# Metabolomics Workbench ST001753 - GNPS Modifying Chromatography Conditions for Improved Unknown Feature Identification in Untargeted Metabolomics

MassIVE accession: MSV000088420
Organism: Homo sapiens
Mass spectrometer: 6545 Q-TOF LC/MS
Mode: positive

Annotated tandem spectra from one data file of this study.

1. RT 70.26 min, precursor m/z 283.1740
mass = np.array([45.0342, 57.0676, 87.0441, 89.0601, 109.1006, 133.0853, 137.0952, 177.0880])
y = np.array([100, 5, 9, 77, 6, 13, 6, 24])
label = ["C2H5O+", "", "C4H7O2+ (C8H20O5 lost)", "C4H9O2+ (C8H18O5 lost)", "C8H13+ (C4H14O7 lost)", "C6H13O3+ (C6H14O4 lost)", "C9H13O+ (C3H14O6 lost)", ""]
Annotation: Best structure, with high confidence: Hexaethylene glycol, OCCOCCOCCOCCOCCOCCO (C12H26O7, [M+H]+). Estimated probability 0.95.
Structure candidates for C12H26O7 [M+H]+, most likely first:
  Hexaethylene glycol, OCCOCCOCCOCCOCCOCCO, p=0.95
  not listed, p=0.05

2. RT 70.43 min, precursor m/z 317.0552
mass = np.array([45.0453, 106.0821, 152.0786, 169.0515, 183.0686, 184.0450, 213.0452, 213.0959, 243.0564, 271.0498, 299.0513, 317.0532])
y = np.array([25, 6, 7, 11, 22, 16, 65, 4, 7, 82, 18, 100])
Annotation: Unknown.

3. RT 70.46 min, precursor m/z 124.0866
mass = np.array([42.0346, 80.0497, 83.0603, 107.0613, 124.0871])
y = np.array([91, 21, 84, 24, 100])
label = ["C2H4N+ (C4H6N2 lost)", "C5H6N+ (CH4N2 lost)", "C4H7N2+ (C2H3N lost)", "C6H7N2+ (NH3 lost)", "C6H10N3+ precursor"]
Annotation: Ion formula C6H10N3+; adduct and structure open. Estimated probability 1.00.

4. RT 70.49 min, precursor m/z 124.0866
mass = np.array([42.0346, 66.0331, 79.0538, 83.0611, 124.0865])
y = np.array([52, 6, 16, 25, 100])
label = ["C2H4N+ (C4H6N2 lost)", "C4H4N+ (C2H6N2 lost)", "", "C4H7N2+ (C2H3N lost)", "C6H10N3+ precursor"]
Annotation: Ion formula C6H10N3+; adduct and structure open. May be an in-source fragment. Estimated probability 0.98.

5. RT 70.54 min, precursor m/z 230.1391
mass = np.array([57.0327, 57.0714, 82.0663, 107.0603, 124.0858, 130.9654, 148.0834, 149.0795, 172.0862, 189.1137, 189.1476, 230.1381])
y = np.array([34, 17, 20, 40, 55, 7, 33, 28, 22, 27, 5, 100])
label = ["", "", "", "C6H7N2+ (C6H9N3 lost)", "C6H10N3+ (C6H6N2 lost)", "", "", "", "C10H10N3+ (C2H6N2 lost)", "C10H13N4+ (C2H3N lost)", "", "C12H16N5+ precursor"]
Annotation: Ion formula C12H16N5+; adduct and structure open. Estimated probability 1.00.

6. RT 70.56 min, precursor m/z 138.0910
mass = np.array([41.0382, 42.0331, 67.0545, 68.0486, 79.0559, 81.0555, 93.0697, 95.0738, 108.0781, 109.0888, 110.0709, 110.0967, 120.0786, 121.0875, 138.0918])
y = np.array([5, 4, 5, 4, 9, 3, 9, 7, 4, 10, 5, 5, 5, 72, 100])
label = ["C3H5+ (C5H7NO lost)", "C2H4N+ (C6H8O lost)", "C5H7+ (C3H5NO lost)", "C4H6N+ (C4H6O lost)", "", "", "C7H9+ (CH3NO lost)", "", "", "", "", "C7H12N+ (CO lost)", "", "C8H11N+•", "C8H12NO+ precursor"]
Annotation: C8H12NO+; most likely C8H11NO as [M+H]+. No structure assigned. Estimated probability 0.72.
Structure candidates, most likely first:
  2,4,6-Trimethylpyridine 1-oxide, Cc1cc(C)[n+]([O-])c(C)c1 as [M+H]+, p=0.25
  1-hydroxy-2,4,5-trimethylpyridin-1-ium, Cc1cc(C)[n+](O)cc1C as [M]+, p=0.13
  1-hydroxy-2,3,6-trimethylpyridin-1-ium, Cc1ccc(C)[n+](O)c1C as [M]+, p=0.09
  1-hydroxy-2,3,4-trimethylpyridin-1-ium, Cc1cc[n+](O)c(C)c1C as [M]+, p=0.07
  2,3,5-trimethyl-1-oxidopyridin-1-ium, Cc1cc(C)c(C)[n+]([O-])c1 as [M+H]+, p=0.04
  not listed, p=0.42

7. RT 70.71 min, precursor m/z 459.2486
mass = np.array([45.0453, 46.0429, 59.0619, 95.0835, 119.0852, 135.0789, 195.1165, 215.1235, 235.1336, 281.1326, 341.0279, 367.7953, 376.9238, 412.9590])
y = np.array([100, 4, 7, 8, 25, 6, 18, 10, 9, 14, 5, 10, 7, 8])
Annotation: No annotation.

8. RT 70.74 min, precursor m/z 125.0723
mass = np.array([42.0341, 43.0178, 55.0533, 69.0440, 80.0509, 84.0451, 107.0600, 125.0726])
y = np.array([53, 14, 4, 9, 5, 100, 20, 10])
label = ["C2H4N+ (C4H5NO lost)", "C2H3O+ (C4H6N2 lost)", "C4H7+ (C2H2N2O lost)", "C3H5N2+ (C3H4O lost)", "", "C4H6NO+ (C2H3N lost)", "C6H7N2+ (H2O lost)", ""]
Annotation: Ion formula C6H9N2O+; adduct and structure open. Estimated probability 0.91.
